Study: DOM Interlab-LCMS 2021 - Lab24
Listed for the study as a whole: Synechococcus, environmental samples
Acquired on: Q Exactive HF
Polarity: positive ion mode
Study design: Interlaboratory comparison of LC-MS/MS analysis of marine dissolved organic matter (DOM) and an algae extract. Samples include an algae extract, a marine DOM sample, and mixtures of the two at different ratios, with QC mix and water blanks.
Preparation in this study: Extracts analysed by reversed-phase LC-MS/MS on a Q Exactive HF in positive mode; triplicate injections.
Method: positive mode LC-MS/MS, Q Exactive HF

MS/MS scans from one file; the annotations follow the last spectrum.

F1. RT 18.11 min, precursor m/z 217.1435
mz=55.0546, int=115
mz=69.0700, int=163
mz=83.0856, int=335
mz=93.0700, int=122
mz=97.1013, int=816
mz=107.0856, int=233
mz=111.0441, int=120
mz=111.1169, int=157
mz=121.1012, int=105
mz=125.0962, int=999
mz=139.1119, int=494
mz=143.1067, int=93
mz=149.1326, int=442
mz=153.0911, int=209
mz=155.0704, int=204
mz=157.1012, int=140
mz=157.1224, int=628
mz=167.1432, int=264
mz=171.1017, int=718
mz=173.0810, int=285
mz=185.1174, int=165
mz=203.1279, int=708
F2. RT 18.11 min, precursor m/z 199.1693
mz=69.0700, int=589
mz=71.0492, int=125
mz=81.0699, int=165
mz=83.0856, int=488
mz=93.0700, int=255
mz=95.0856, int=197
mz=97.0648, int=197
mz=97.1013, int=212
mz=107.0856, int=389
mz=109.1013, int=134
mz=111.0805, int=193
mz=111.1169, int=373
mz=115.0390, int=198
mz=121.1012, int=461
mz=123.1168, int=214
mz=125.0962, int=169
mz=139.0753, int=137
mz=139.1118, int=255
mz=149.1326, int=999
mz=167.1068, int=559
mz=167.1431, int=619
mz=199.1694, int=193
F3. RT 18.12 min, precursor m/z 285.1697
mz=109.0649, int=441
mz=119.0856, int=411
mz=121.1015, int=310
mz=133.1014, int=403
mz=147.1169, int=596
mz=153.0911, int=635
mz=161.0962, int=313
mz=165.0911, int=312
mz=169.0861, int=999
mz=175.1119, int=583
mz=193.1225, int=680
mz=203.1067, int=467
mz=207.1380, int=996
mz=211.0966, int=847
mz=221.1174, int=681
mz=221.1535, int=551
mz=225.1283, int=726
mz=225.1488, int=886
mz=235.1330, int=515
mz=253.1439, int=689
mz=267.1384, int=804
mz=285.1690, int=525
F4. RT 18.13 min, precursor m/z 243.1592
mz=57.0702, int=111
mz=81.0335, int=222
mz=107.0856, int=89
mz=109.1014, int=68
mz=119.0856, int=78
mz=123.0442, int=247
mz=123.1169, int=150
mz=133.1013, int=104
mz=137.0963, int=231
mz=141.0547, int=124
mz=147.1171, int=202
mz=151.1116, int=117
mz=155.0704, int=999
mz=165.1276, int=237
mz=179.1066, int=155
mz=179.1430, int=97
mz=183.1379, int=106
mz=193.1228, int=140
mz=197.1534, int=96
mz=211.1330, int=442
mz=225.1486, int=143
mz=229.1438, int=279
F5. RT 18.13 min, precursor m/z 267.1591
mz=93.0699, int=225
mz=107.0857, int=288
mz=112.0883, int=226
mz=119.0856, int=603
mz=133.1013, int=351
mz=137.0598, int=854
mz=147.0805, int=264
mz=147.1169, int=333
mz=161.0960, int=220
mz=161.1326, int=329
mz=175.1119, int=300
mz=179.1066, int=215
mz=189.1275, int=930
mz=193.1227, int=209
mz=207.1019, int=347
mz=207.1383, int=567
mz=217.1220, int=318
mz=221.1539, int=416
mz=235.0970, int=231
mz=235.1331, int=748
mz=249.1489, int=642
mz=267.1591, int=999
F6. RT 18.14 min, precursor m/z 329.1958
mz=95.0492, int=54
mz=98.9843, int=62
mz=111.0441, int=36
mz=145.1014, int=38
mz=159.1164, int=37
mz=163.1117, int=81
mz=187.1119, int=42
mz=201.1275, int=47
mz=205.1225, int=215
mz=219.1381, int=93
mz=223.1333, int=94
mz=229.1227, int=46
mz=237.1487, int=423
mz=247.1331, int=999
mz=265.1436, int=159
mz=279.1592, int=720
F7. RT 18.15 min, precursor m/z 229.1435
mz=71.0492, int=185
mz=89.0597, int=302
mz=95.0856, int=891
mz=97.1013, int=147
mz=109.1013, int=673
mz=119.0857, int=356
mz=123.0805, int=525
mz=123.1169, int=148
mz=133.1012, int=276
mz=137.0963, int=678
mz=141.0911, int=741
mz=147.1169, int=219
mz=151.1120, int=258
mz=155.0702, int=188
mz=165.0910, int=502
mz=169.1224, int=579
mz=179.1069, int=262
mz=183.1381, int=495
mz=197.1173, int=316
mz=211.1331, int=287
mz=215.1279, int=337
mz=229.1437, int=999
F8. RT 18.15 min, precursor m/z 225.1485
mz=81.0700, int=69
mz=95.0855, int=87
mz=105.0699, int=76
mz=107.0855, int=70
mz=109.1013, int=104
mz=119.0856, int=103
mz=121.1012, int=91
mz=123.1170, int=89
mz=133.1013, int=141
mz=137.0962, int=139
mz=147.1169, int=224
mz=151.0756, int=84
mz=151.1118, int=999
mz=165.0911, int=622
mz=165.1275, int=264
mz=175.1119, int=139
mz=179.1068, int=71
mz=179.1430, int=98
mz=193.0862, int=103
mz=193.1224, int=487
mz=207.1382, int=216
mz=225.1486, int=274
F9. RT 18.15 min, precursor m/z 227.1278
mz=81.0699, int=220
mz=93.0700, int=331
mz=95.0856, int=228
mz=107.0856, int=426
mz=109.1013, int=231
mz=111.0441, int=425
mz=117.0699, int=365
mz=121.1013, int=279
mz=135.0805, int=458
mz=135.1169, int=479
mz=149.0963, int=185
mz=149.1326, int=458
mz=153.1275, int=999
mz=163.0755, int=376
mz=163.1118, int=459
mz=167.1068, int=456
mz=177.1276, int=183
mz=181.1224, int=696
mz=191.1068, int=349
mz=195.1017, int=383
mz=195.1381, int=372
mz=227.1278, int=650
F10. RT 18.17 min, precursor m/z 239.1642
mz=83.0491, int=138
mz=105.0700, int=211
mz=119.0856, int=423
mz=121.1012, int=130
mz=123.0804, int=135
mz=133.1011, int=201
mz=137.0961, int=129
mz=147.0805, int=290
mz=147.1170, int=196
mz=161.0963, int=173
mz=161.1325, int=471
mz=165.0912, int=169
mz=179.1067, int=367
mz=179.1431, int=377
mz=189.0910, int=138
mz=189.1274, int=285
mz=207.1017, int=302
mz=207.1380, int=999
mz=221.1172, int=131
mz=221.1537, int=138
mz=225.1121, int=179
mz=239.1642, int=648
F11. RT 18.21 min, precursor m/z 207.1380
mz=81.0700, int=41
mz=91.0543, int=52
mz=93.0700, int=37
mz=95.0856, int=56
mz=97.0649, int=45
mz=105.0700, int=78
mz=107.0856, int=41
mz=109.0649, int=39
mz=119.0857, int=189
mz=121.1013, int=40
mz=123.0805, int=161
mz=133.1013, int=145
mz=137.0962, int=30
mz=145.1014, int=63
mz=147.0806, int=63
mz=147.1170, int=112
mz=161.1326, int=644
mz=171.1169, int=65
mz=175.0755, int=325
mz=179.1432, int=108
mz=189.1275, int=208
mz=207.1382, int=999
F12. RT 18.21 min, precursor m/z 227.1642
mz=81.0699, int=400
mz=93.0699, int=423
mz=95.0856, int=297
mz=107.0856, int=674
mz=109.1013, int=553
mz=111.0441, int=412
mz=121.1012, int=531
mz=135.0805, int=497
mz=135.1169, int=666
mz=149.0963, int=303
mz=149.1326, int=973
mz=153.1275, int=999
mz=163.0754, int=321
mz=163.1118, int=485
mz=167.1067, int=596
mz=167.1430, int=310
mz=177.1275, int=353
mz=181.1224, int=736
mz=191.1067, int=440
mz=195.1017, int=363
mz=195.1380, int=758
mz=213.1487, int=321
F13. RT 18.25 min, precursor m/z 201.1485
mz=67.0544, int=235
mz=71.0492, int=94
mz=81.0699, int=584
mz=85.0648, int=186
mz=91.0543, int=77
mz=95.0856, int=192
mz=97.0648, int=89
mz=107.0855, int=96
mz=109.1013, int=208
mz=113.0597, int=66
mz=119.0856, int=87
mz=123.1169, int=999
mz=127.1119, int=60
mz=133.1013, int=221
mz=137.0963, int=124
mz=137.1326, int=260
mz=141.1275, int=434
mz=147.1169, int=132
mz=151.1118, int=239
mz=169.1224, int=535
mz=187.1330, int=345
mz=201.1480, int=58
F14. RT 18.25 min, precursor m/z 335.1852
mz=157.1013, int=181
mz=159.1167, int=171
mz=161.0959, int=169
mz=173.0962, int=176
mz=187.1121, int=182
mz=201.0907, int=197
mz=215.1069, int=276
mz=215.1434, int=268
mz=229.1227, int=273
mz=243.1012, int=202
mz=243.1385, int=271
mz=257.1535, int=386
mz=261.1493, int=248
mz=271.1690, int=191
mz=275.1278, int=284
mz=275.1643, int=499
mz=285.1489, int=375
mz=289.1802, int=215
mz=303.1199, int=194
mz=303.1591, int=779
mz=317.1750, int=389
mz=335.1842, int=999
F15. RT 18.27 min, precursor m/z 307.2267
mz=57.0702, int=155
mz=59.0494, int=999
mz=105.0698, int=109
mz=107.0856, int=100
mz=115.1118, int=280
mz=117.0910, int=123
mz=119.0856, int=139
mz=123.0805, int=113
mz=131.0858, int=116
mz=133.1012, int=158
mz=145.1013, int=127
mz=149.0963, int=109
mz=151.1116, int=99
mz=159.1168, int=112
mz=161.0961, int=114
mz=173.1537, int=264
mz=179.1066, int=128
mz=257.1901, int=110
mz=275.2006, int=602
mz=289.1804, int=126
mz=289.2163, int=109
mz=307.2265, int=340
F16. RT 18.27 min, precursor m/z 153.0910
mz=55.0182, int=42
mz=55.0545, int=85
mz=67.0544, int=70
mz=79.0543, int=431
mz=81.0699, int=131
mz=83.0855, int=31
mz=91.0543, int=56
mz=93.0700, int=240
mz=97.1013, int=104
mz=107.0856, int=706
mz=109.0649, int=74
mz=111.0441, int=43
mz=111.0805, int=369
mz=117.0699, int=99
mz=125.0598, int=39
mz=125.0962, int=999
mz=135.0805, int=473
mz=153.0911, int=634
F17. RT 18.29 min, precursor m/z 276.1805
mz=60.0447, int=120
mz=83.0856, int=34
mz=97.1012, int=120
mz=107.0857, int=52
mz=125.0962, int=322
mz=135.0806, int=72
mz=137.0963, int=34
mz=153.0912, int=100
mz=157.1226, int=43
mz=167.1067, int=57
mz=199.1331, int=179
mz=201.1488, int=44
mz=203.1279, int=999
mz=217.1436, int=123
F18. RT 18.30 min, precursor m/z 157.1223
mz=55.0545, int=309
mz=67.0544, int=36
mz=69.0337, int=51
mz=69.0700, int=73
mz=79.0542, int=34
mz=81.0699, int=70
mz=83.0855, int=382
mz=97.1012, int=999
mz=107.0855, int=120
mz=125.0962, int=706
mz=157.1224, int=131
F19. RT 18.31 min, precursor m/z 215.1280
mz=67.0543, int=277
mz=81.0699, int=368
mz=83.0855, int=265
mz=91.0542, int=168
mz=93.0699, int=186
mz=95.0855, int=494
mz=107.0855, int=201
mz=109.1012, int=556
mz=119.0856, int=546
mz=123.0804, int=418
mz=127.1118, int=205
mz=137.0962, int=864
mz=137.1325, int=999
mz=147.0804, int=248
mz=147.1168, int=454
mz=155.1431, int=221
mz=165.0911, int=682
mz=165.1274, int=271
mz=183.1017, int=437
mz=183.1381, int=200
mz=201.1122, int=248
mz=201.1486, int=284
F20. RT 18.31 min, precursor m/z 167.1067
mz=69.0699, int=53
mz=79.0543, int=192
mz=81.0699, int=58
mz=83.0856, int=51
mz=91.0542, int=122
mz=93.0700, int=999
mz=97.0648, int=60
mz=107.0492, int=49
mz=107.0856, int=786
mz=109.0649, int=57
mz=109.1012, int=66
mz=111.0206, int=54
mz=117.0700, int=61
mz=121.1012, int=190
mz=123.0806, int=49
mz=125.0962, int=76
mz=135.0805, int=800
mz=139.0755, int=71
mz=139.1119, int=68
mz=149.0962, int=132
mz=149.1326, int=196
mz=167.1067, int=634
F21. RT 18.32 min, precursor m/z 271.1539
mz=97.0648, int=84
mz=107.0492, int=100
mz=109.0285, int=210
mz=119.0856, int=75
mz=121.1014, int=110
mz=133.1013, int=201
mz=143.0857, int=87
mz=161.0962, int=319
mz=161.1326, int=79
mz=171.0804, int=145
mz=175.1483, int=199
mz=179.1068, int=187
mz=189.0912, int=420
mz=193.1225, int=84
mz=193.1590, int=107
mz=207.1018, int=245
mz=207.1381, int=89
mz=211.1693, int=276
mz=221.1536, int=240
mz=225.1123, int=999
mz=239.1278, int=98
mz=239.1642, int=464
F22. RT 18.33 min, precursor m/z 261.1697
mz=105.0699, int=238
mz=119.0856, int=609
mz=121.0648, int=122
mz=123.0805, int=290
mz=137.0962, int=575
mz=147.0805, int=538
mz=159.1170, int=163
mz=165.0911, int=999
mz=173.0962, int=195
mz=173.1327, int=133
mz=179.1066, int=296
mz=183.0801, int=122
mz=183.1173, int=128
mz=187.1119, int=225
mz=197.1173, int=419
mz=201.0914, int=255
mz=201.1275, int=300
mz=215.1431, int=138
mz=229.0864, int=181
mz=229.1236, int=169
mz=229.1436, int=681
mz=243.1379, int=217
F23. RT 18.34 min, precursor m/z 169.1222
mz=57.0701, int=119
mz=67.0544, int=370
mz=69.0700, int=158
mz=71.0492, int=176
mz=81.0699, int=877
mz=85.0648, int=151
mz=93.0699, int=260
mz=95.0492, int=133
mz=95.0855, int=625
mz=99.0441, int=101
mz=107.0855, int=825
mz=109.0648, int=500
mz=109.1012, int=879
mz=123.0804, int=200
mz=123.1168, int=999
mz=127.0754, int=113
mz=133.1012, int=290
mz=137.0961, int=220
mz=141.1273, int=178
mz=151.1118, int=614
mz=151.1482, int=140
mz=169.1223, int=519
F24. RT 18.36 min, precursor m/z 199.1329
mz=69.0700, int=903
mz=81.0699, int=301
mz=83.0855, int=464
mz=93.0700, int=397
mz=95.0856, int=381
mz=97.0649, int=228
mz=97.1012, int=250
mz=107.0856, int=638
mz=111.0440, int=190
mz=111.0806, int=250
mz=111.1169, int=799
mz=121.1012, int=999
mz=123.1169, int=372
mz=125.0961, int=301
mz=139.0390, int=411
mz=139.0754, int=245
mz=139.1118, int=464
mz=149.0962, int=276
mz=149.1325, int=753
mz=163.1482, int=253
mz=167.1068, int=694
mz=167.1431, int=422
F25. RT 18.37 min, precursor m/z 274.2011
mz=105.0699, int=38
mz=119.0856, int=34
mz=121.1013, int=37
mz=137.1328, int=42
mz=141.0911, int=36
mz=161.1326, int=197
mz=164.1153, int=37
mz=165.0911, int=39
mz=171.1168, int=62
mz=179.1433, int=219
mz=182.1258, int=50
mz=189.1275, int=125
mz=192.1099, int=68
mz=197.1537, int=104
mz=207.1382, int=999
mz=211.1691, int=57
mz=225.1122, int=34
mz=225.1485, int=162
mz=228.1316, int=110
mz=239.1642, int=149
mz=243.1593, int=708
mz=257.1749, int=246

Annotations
F1 (217.1435): Likely formula C11H20O4 ([M+H]+, ion C11H21O4+). Estimated probability 0.92.
Assigned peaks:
  203.1279: C10H19O4+ (CH2 lost)
  185.1174: C10H17O3+ (CH4O lost)
  173.0810: C8H13O4+ (C3H8 lost)
  171.1017: C9H15O3+ (C2H6O lost)
  157.1224: C9H17O2+ (C2H4O2 lost)
  155.0704: C8H11O3+ (C3H10O lost)
  153.0911: C9H13O2+ (C2H8O2 lost)
  143.1067: C8H15O2+ (C3H6O2 lost)
  139.1119: C9H15O+ (C2H6O3 lost)
  125.0962: C8H13O+ (C3H8O3 lost)
  121.1012: C9H13+ (C2H8O4 lost)
  111.1169: C8H15+ (C3H6O4 lost)
  111.0441: C6H7O2+ (C5H14O2 lost)
  107.0856: C8H11+ (C3H10O4 lost)
  97.1013: C7H13+ (C4H8O4 lost)
  93.0700: C7H9+ (C4H12O4 lost)
  83.0856: C6H11+ (C5H10O4 lost)
  69.0700: C5H9+ (C6H12O4 lost)
  55.0546: C4H7+ (C7H14O4 lost)
F2 (199.1693): The ion is C12H23O2+.
Assigned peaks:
  199.1694: precursor
  167.1431: C11H19O+ (CH4O lost)
  149.1326: C11H17+ (CH6O2 lost)
  139.1118: C9H15O+ (C3H8O lost)
  125.0962: C8H13O+ (C4H10O lost)
  123.1168: C9H15+ (C3H8O2 lost)
  121.1012: C9H13+ (C3H10O2 lost)
  111.1169: C8H15+ (C4H8O2 lost)
  111.0805: C7H11O+ (C5H12O lost)
  109.1013: C8H13+ (C4H10O2 lost)
  107.0856: C8H11+ (C4H12O2 lost)
  97.1013: C7H13+ (C5H10O2 lost)
  97.0648: C6H9O+ (C6H14O lost)
  95.0856: C7H11+ (C5H12O2 lost)
  93.0700: C7H9+ (C5H14O2 lost)
  83.0856: C6H11+ (C6H12O2 lost)
  81.0699: C6H9+ (C6H14O2 lost)
  71.0492: C4H7O+ (C8H16O lost)
  69.0700: C5H9+ (C7H14O2 lost)
F3 (285.1697): Likely formula C15H24O5 ([M+H]+, ion C15H25O5+). Estimated probability 0.81.
Assigned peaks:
  285.1690: precursor
  253.1439: C14H21O4+ (CH4O lost)
  235.1330: C14H19O3+ (CH6O2 lost)
  225.1488: C13H21O3+ (C2H4O2 lost)
  221.1535: C14H21O2+ (CH2O2 + H2O lost)
  221.1174: C13H17O3+ (C2H8O2 lost)
  211.0966: C11H15O4+ (C4H10O lost)
  207.1380: C13H19O2+ (C2H6O3 lost)
  203.1067: C13H15O2+ (C2H10O3 lost)
  193.1225: C12H17O2+ (C3H8O3 lost)
  175.1119: C12H15O+ (C3H10O4 lost)
  169.0861: C9H13O3+ (C6H12O2 lost)
  165.0911: C10H13O2+ (C5H12O3 lost)
  153.0911: C9H13O2+ (C6H12O3 lost)
  147.1169: C11H15+ (C4H10O5 lost)
  133.1014: C10H13+ (C5H12O5 lost)
  121.1015: C9H13+ (C6H12O5 lost)
  119.0856: C9H11+ (C6H14O5 lost)
  109.0649: C7H9O+ (C8H16O4 lost)
F4 (243.1592): The ion is C13H23O4+. Estimated probability 1.00.
Assigned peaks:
  229.1438: C12H21O4+ (CH2 lost)
  225.1486: C13H21O3+ (H2O lost)
  211.1330: C12H19O3+ (CH4O lost)
  197.1534: C12H21O2+ (CH2O2 lost)
  193.1228: C12H17O2+ (CH6O2 lost)
  183.1379: C11H19O2+ (C2H4O2 lost)
  179.1430: C12H19O+ (CH2O2 + H2O lost)
  179.1066: C11H15O2+ (C2H8O2 lost)
  165.1276: C11H17O+ (C2H6O3 lost)
  155.0704: C8H11O3+ (C5H12O lost)
  151.1116: C10H15O+ (C3H8O3 lost)
  147.1171: C11H15+ (C2H8O4 lost)
  141.0547: C7H9O3+ (C6H14O lost)
  137.0963: C9H13O+ (C4H10O3 lost)
  133.1013: C10H13+ (C3H10O4 lost)
  123.1169: C9H15+ (C4H8O4 lost)
  123.0442: C7H7O2+ (C6H16O2 lost)
  119.0856: C9H11+ (C4H12O4 lost)
  109.1014: C8H13+ (C5H10O4 lost)
  107.0856: C8H11+ (C5H12O4 lost)
  81.0335: C5H5O+ (C8H18O3 lost)
  57.0702: C4H9+ (C9H14O4 lost)
F5 (267.1591): The ion is C15H23O4+. Estimated probability 1.00.
Assigned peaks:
  267.1591: precursor
  249.1489: C15H21O3+ (H2O lost)
  235.1331: C14H19O3+ (CH4O lost)
  221.1539: C14H21O2+ (CH2O2 lost)
  217.1220: C14H17O2+ (CH6O2 lost)
  207.1383: C13H19O2+ (C2H4O2 lost)
  207.1019: C12H15O3+ (C3H8O lost)
  193.1227: C12H17O2+ (C3H6O2 lost)
  189.1275: C13H17O+ (C2H6O3 lost)
  179.1066: C11H15O2+ (C4H8O2 lost)
  175.1119: C12H15O+ (C3H8O3 lost)
  161.1326: C12H17+ (C3H6O4 lost)
  161.0960: C11H13O+ (C4H10O3 lost)
  147.1169: C11H15+ (C4H8O4 lost)
  147.0805: C10H11O+ (C5H12O3 lost)
  137.0598: C8H9O2+ (C7H14O2 lost)
  133.1013: C10H13+ (C5H10O4 lost)
  119.0856: C9H11+ (C6H12O4 lost)
  107.0857: C8H11+ (C7H12O4 lost)
  93.0699: C7H9+ (C8H14O4 lost)
F6 (329.1958): Likely formula C17H28O6 ([M+H]+, ion C17H29O6+). Estimated probability 0.93.
Assigned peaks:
  279.1592: C16H23O4+ (CH6O2 lost)
  265.1436: C15H21O4+ (C2H8O2 lost)
  247.1331: C15H19O3+ (C2H10O3 lost)
  237.1487: C14H21O3+ (C3H8O3 lost)
  229.1227: C15H17O2+ (C2H12O4 lost)
  223.1333: C13H19O3+ (C4H10O3 lost)
  219.1381: C14H19O2+ (C3H10O4 lost)
  201.1275: C14H17O+ (C3H12O5 lost)
  163.1117: C11H15O+ (C6H14O5 lost)
  95.0492: C6H7O+
F7 (229.1435): The ion is C12H21O4+. Estimated probability 0.99. Co-elutes with F4, which gives this ion as a fragment: possibly formed in the source.
Assigned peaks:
  229.1437: precursor
  215.1279: C11H19O4+ (CH2 lost)
  211.1331: C12H19O3+ (H2O lost)
  197.1173: C11H17O3+ (CH4O lost)
  183.1381: C11H19O2+ (CH2O2 lost)
  179.1069: C11H15O2+ (CH6O2 lost)
  169.1224: C10H17O2+ (C2H4O2 lost)
  165.0910: C10H13O2+ (C2H8O2 lost)
  155.0702: C8H11O3+ (C4H10O lost)
  151.1120: C10H15O+ (C2H6O3 lost)
  147.1169: C11H15+ (CH6O4 lost)
  141.0911: C8H13O2+ (C4H8O2 lost)
  137.0963: C9H13O+ (C3H8O3 lost)
  133.1012: C10H13+ (C2H8O4 lost)
  123.1169: C9H15+ (C3H6O4 lost)
  123.0805: C8H11O+ (C4H10O3 lost)
  119.0857: C9H11+ (C3H10O4 lost)
  109.1013: C8H13+ (C4H8O4 lost)
  97.1013: C7H13+ (C5H8O4 lost)
  95.0856: C7H11+ (C5H10O4 lost)
  89.0597: C4H9O2+ (C8H12O2 lost)
  71.0492: C4H7O+ (C8H14O3 lost)
F8 (225.1485): The ion is C13H21O3+.
Assigned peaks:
  225.1486: precursor
  207.1382: C13H19O2+ (H2O lost)
  193.1224: C12H17O2+ (CH4O lost)
  179.1430: C12H19O+ (CH2O2 lost)
  179.1068: C11H15O2+ (C2H6O lost)
  175.1119: C12H15O+ (CH6O2 lost)
  165.1275: C11H17O+ (C2H4O2 lost)
  165.0911: C10H13O2+ (C3H8O lost)
  151.1118: C10H15O+ (C3H6O2 lost)
  151.0756: C9H11O2+ (C4H10O lost)
  147.1169: C11H15+ (C2H6O3 lost)
  137.0962: C9H13O+ (C4H8O2 lost)
  133.1013: C10H13+ (C3H8O3 lost)
  123.1170: C9H15+ (C4H6O3 lost)
  121.1012: C9H13+ (C4H8O3 lost)
  119.0856: C9H11+ (C4H10O3 lost)
  109.1013: C8H13+ (C5H8O3 lost)
  107.0855: C8H11+ (C5H10O3 lost)
  105.0699: C8H9+ (C5H12O3 lost)
  95.0855: C7H11+ (C6H10O3 lost)
  81.0700: C6H9+ (C7H12O3 lost)
F9 (227.1278): The ion is C12H19O4+.
Assigned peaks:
  227.1278: precursor
  195.1017: C11H15O3+ (CH4O lost)
  191.1068: C12H15O2+ (2 H2O lost)
  181.1224: C11H17O2+ (CH2O2 lost)
  167.1068: C10H15O2+ (C2H4O2 lost)
  163.1118: C11H15O+ (CH2O2 + H2O lost)
  163.0755: C10H11O2+ (C2H8O2 lost)
  153.1275: C10H17O+ (C2H2O3 lost)
  149.1326: C11H17+ (CH2O4 lost)
  149.0963: C10H13O+ (C2H6O3 lost)
  135.1169: C10H15+ (C2H4O4 lost)
  135.0805: C9H11O+ (C3H8O3 lost)
  121.1013: C9H13+ (C3H6O4 lost)
  117.0699: C9H9+ (C3H10O4 lost)
  111.0441: C6H7O2+ (C6H12O2 lost)
  109.1013: C8H13+ (C4H6O4 lost)
  107.0856: C8H11+ (C4H8O4 lost)
  95.0856: C7H11+ (C5H8O4 lost)
  93.0700: C7H9+ (C5H10O4 lost)
  81.0699: C6H9+ (C6H10O4 lost)
F10 (239.1642): Likely formula C14H22O3 ([M+H]+, ion C14H23O3+).
Assigned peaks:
  239.1642: precursor
  221.1537: C14H21O2+ (H2O lost)
  207.1380: C13H19O2+ (CH4O lost)
  189.1274: C13H17O+ (CH6O2 lost)
  179.1431: C12H19O+ (C2H4O2 lost)
  179.1067: C11H15O2+ (C3H8O lost)
  165.0912: C10H13O2+ (C4H10O lost)
  161.1325: C12H17+ (C2H6O3 lost)
  161.0963: C11H13O+ (C3H10O2 lost)
  147.1170: C11H15+ (C3H8O3 lost)
  137.0961: C9H13O+ (C5H10O2 lost)
  133.1011: C10H13+ (C4H10O3 lost)
  123.0804: C8H11O+ (C6H12O2 lost)
  121.1012: C9H13+ (C5H10O3 lost)
  119.0856: C9H11+ (C5H12O3 lost)
  105.0700: C8H9+ (C6H14O3 lost)
  83.0491: C5H7O+ (C9H16O2 lost)
F11 (207.1380): The ion is C13H19O2+. Estimated probability 1.00.
Assigned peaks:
  207.1382: precursor
  189.1275: C13H17O+ (H2O lost)
  179.1432: C12H19O+ (CO lost)
  171.1169: C13H15+ (2 H2O lost)
  161.1326: C12H17+ (CH2O2 lost)
  147.1170: C11H15+ (C2H4O2 lost)
  147.0806: C10H11O+ (C3H8O lost)
  145.1014: C11H13+ (C2H6O2 lost)
  137.0962: C9H13O+ (C4H6O lost)
  133.1013: C10H13+ (C3H6O2 lost)
  123.0805: C8H11O+ (C5H8O lost)
  121.1013: C9H13+ (C4H6O2 lost)
  119.0857: C9H11+ (C4H8O2 lost)
  109.0649: C7H9O+ (C6H10O lost)
  107.0856: C8H11+ (C5H8O2 lost)
  105.0700: C8H9+ (C5H10O2 lost)
  97.0649: C6H9O+ (C7H10O lost)
  95.0856: C7H11+ (C6H8O2 lost)
  93.0700: C7H9+ (C6H10O2 lost)
  91.0543: C7H7+ (C6H12O2 lost)
  81.0700: C6H9+ (C7H10O2 lost)
F12 (227.1642): Likely formula C13H22O3 ([M+H]+, ion C13H23O3+). Estimated probability 0.76.
Assigned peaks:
  213.1487: C12H21O3+ (CH2 lost)
  195.1380: C12H19O2+ (CH4O lost)
  181.1224: C11H17O2+ (C2H6O lost)
  177.1275: C12H17O+ (CH6O2 lost)
  167.1430: C11H19O+ (C2H4O2 lost)
  167.1067: C10H15O2+ (C3H8O lost)
  163.1118: C11H15O+ (C2H8O2 lost)
  153.1275: C10H17O+ (C3H6O2 lost)
  149.1326: C11H17+ (C2H6O3 lost)
  149.0963: C10H13O+ (C3H10O2 lost)
  135.1169: C10H15+ (C3H8O3 lost)
  121.1012: C9H13+ (C4H10O3 lost)
  111.0441: C6H7O2+ (C7H16O lost)
  109.1013: C8H13+ (C5H10O3 lost)
  107.0856: C8H11+ (C5H12O3 lost)
  95.0856: C7H11+ (C6H12O3 lost)
  93.0699: C7H9+ (C6H14O3 lost)
  81.0699: C6H9+ (C7H14O3 lost)
F13 (201.1485): The ion is C11H21O3+.
Assigned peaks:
  201.1480: precursor
  187.1330: C10H19O3+ (CH2 lost)
  169.1224: C10H17O2+ (CH4O lost)
  151.1118: C10H15O+ (CH6O2 lost)
  147.1169: C11H15+ (3 H2O lost)
  141.1275: C9H17O+ (C2H4O2 lost)
  137.1326: C10H17+ (CH2O2 + H2O lost)
  137.0963: C9H13O+ (C2H8O2 lost)
  133.1013: C10H13+ (CH8O3 lost)
  127.1119: C8H15O+ (C3H6O2 lost)
  123.1169: C9H15+ (C2H6O3 lost)
  119.0856: C9H11+ (C2H10O3 lost)
  113.0597: C6H9O2+ (C5H12O lost)
  109.1013: C8H13+ (C3H8O3 lost)
  107.0855: C8H11+ (C3H10O3 lost)
  97.0648: C6H9O+ (C5H12O2 lost)
  95.0856: C7H11+ (C4H10O3 lost)
  91.0543: C7H7+ (C4H14O3 lost)
  85.0648: C5H9O+ (C6H12O2 lost)
  81.0699: C6H9+ (C5H12O3 lost)
  71.0492: C4H7O+ (C7H14O2 lost)
  67.0544: C5H7+ (C6H14O3 lost)
F14 (335.1852): The ion is C19H27O5+.
Assigned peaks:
  335.1842: precursor
  317.1750: C19H25O4+ (H2O lost)
  303.1591: C18H23O4+ (CH4O lost)
  289.1802: C18H25O3+ (CH2O2 lost)
  285.1489: C18H21O3+ (CH6O2 lost)
  275.1643: C17H23O3+ (C2H4O2 lost)
  275.1278: C16H19O4+ (C3H8O lost)
  271.1690: C18H23O2+ (CH2O2 + H2O lost)
  261.1493: C16H21O3+ (C3H6O2 lost)
  257.1535: C17H21O2+ (C2H6O3 lost)
  243.1385: C16H19O2+ (C3H8O3 lost)
  229.1227: C15H17O2+ (C4H10O3 lost)
  215.1434: C15H19O+ (C4H8O4 lost)
  215.1069: C14H15O2+ (C5H12O3 lost)
  201.0907: C13H13O2+ (C6H14O3 lost)
  187.1121: C13H15O+ (C6H12O4 lost)
  173.0962: C12H13O+ (C7H14O4 lost)
  161.0959: C11H13O+ (C8H14O4 lost)
  159.1167: C12H15+ (C7H12O5 lost)
  157.1013: C12H13+ (C7H14O5 lost)
F15 (307.2267): The ion is C19H31O3+.
Assigned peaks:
  307.2265: precursor
  289.2163: C19H29O2+ (H2O lost)
  275.2006: C18H27O2+ (CH4O lost)
  257.1901: C18H25O+ (CH6O2 lost)
  179.1066: C11H15O2+ (C8H16O lost)
  173.1537: C10H21O2+ (C9H10O lost)
  161.0961: C11H13O+ (C8H18O2 lost)
  159.1168: C12H15+ (C7H16O3 lost)
  151.1116: C10H15O+ (C9H16O2 lost)
  149.0963: C10H13O+ (C9H18O2 lost)
  145.1013: C11H13+ (C8H18O3 lost)
  133.1012: C10H13+ (C9H18O3 lost)
  131.0858: C10H11+ (C9H20O3 lost)
  123.0805: C8H11O+ (C11H20O2 lost)
  119.0856: C9H11+ (C10H20O3 lost)
  117.0910: C6H13O2+ (C13H18O lost)
  115.1118: C7H15O+ (C12H16O2 lost)
  107.0856: C8H11+
  105.0698: C8H9+
  59.0494: C3H7O+
  57.0702: C4H9+
F16 (153.0910): The ion is C9H13O2+.
Assigned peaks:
  153.0911: precursor
  135.0805: C9H11O+ (H2O lost)
  125.0962: C8H13O+ (CO lost)
  117.0699: C9H9+ (2 H2O lost)
  111.0805: C7H11O+ (C2H2O lost)
  111.0441: C6H7O2+ (C3H6 lost)
  109.0649: C7H9O+ (C2H4O lost)
  107.0856: C8H11+ (CH2O2 lost)
  97.1013: C7H13+ (C2O2 lost)
  93.0700: C7H9+ (C2H4O2 lost)
  91.0543: C7H7+ (C2H6O2 lost)
  81.0699: C6H9+ (C3H4O2 lost)
  79.0543: C6H7+ (C3H6O2 lost)
  67.0544: C5H7+ (C4H6O2 lost)
  55.0545: C4H7+ (C5H6O2 lost)
  55.0182: C3H3O+ (C6H10O lost)
F17 (276.1805): The ion is C13H26NO5+.
Assigned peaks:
  217.1436: C11H21O4+ (C2H5NO lost)
  203.1279: C10H19O4+ (C3H7NO lost)
  201.1488: C11H21O3+ (C2H5NO2 lost)
  199.1331: C11H19O3+ (C2H7NO2 lost)
  167.1067: C10H15O2+ (C3H11NO3 lost)
  157.1226: C9H17O2+ (C4H9NO3 lost)
  135.0806: C9H11O+ (C4H15NO4 lost)
  125.0962: C8H13O+ (C5H13NO4 lost)
  107.0857: C8H11+ (C5H15NO5 lost)
  97.1012: C7H13+ (C6H13NO5 lost)
  60.0447: C2H6NO+
F18 (157.1223): The ion is C9H17O2+. Estimated probability 1.00.
Assigned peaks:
  157.1224: precursor
  125.0962: C8H13O+ (CH4O lost)
  107.0855: C8H11+ (CH6O2 lost)
  97.1012: C7H13+ (C2H4O2 lost)
  83.0855: C6H11+ (C3H6O2 lost)
  81.0699: C6H9+ (C3H8O2 lost)
  69.0700: C5H9+ (C4H8O2 lost)
  69.0337: C4H5O+ (C5H12O lost)
  55.0545: C4H7+ (C5H10O2 lost)
F19 (215.1280): Likely formula C11H18O4 ([M+H]+, ion C11H19O4+). Estimated probability 0.97.
Assigned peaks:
  201.1122: C10H17O4+ (CH2 lost)
  183.1017: C10H15O3+ (CH4O lost)
  165.0911: C10H13O2+ (CH6O2 lost)
  147.0804: C10H11O+ (CH8O3 lost)
  137.1325: C10H17+ (CH2O4 lost)
  137.0962: C9H13O+ (C2H6O3 lost)
  127.1118: C8H15O+ (C3H4O3 lost)
  123.0804: C8H11O+ (C3H8O3 lost)
  119.0856: C9H11+ (C2H8O4 lost)
  109.1012: C8H13+ (C3H6O4 lost)
  107.0855: C8H11+ (C3H8O4 lost)
  95.0855: C7H11+ (C4H8O4 lost)
  93.0699: C7H9+ (C4H10O4 lost)
  91.0542: C7H7+ (C4H12O4 lost)
  83.0855: C6H11+ (C5H8O4 lost)
  81.0699: C6H9+ (C5H10O4 lost)
  67.0543: C5H7+ (C6H12O4 lost)
F20 (167.1067): The ion is C10H15O2+. Estimated probability 1.00. May be an in-source fragment of F24.
Assigned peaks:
  167.1067: precursor
  149.0962: C10H13O+ (H2O lost)
  139.1119: C9H15O+ (CO lost)
  139.0755: C8H11O2+ (C2H4 lost)
  135.0805: C9H11O+ (CH4O lost)
  125.0962: C8H13O+ (C2H2O lost)
  123.0806: C8H11O+ (C2H4O lost)
  121.1012: C9H13+ (CH2O2 lost)
  117.0700: C9H9+ (CH6O2 lost)
  109.1012: C8H13+ (C2H2O2 lost)
  109.0649: C7H9O+ (C3H6O lost)
  107.0856: C8H11+ (C2H4O2 lost)
  107.0492: C7H7O+ (C3H8O lost)
  97.0648: C6H9O+ (C4H6O lost)
  93.0700: C7H9+ (C3H6O2 lost)
  91.0542: C7H7+ (C3H8O2 lost)
  83.0856: C6H11+ (C4H4O2 lost)
  81.0699: C6H9+ (C4H6O2 lost)
  79.0543: C6H7+ (C4H8O2 lost)
  69.0699: C5H9+ (C5H6O2 lost)
F21 (271.1539): The ion is C14H23O5+. Estimated probability 0.96.
Assigned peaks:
  239.1278: C13H19O4+ (CH4O lost)
  225.1123: C12H17O4+ (C2H6O lost)
  207.1381: C13H19O2+ (CH2O2 + H2O lost)
  207.1018: C12H15O3+ (C2H8O2 lost)
  193.1590: C13H21O+ (CH2O4 lost)
  193.1225: C12H17O2+ (C2H6O3 lost)
  189.0912: C12H13O2+ (C2H10O3 lost)
  179.1068: C11H15O2+ (C3H8O3 lost)
  175.1483: C13H19+ (CH4O5 lost)
  171.0804: C12H11O+ (C2H12O4 lost)
  161.1326: C12H17+ (C2H6O5 lost)
  161.0962: C11H13O+ (C3H10O4 lost)
  143.0857: C11H11+ (C3H12O5 lost)
  133.1013: C10H13+ (C4H10O5 lost)
  121.1014: C9H13+ (C5H10O5 lost)
  119.0856: C9H11+ (C5H12O5 lost)
  109.0285: C6H5O2+ (C8H18O3 lost)
  107.0492: C7H7O+ (C7H16O4 lost)
  97.0648: C6H9O+ (C8H14O4 lost)
F22 (261.1697): Likely formula C13H24O5 ([M+H]+, ion C13H25O5+).
Assigned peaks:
  229.1436: C12H21O4+ (CH4O lost)
  197.1173: C11H17O3+ (C2H8O2 lost)
  179.1066: C11H15O2+ (C2H10O3 lost)
  173.0962: C12H13O+ (CH12O4 lost)
  165.0911: C10H13O2+ (C3H12O3 lost)
  159.1170: C12H15+ (CH10O5 lost)
  147.0805: C10H11O+ (C3H14O4 lost)
  137.0962: C9H13O+ (C4H12O4 lost)
  123.0805: C8H11O+ (C5H14O4 lost)
  121.0648: C8H9O+ (C5H16O4 lost)
  119.0856: C9H11+ (C4H14O5 lost)
  105.0699: C8H9+ (C5H16O5 lost)
F23 (169.1222): The ion is C10H17O2+. Estimated probability 1.00.
Assigned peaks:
  169.1223: precursor
  151.1118: C10H15O+ (H2O lost)
  141.1273: C9H17O+ (CO lost)
  137.0961: C9H13O+ (CH4O lost)
  133.1012: C10H13+ (2 H2O lost)
  127.0754: C7H11O2+ (C3H6 lost)
  123.1168: C9H15+ (CH2O2 lost)
  123.0804: C8H11O+ (C2H6O lost)
  109.1012: C8H13+ (C2H4O2 lost)
  109.0648: C7H9O+ (C3H8O lost)
  107.0855: C8H11+ (C2H6O2 lost)
  99.0441: C5H7O2+ (C5H10 lost)
  95.0855: C7H11+ (C3H6O2 lost)
  95.0492: C6H7O+ (C4H10O lost)
  93.0699: C7H9+ (C3H8O2 lost)
  85.0648: C5H9O+ (C5H8O lost)
  81.0699: C6H9+ (C4H8O2 lost)
  71.0492: C4H7O+ (C6H10O lost)
  69.0700: C5H9+ (C5H8O2 lost)
  67.0544: C5H7+ (C5H10O2 lost)
  57.0701: C4H9+ (C6H8O2 lost)
F24 (199.1329): The ion is C11H19O3+. Estimated probability 0.99.
Assigned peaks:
  167.1068: C10H15O2+ (CH4O lost)
  149.0962: C10H13O+ (CH6O2 lost)
  139.1118: C9H15O+ (C2H4O2 lost)
  139.0754: C8H11O2+ (C3H8O lost)
  125.0961: C8H13O+ (C3H6O2 lost)
  123.1169: C9H15+ (C2H4O3 lost)
  121.1012: C9H13+ (C2H6O3 lost)
  111.1169: C8H15+ (C3H4O3 lost)
  111.0806: C7H11O+ (C4H8O2 lost)
  111.0440: C6H7O2+ (C5H12O lost)
  107.0856: C8H11+ (C3H8O3 lost)
  97.1012: C7H13+ (C4H6O3 lost)
  97.0649: C6H9O+ (C5H10O2 lost)
  95.0856: C7H11+ (C4H8O3 lost)
  93.0700: C7H9+ (C4H10O3 lost)
  83.0855: C6H11+ (C5H8O3 lost)
  81.0699: C6H9+ (C5H10O3 lost)
  69.0700: C5H9+ (C6H10O3 lost)
F25 (274.2011): The ion is C14H28NO4+.
Assigned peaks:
  257.1749: C14H25O4+ (NH3 lost)
  243.1593: C13H23O4+ (CH5N lost)
  239.1642: C14H23O3+ (H2O + NH3 lost)
  225.1485: C13H21O3+ (CH7NO lost)
  211.1691: C13H23O2+ (CH5NO2 lost)
  207.1382: C13H19O2+ (CH9NO2 lost)
  197.1537: C12H21O2+ (C2H7NO2 lost)
  189.1275: C13H17O+ (CH11NO3 lost)
  179.1433: C12H19O+ (C2H9NO3 lost)
  171.1168: C13H15+ (CH13NO4 lost)
  161.1326: C12H17+ (C2H11NO4 lost)
  137.1328: C10H17+ (C4H11NO4 lost)
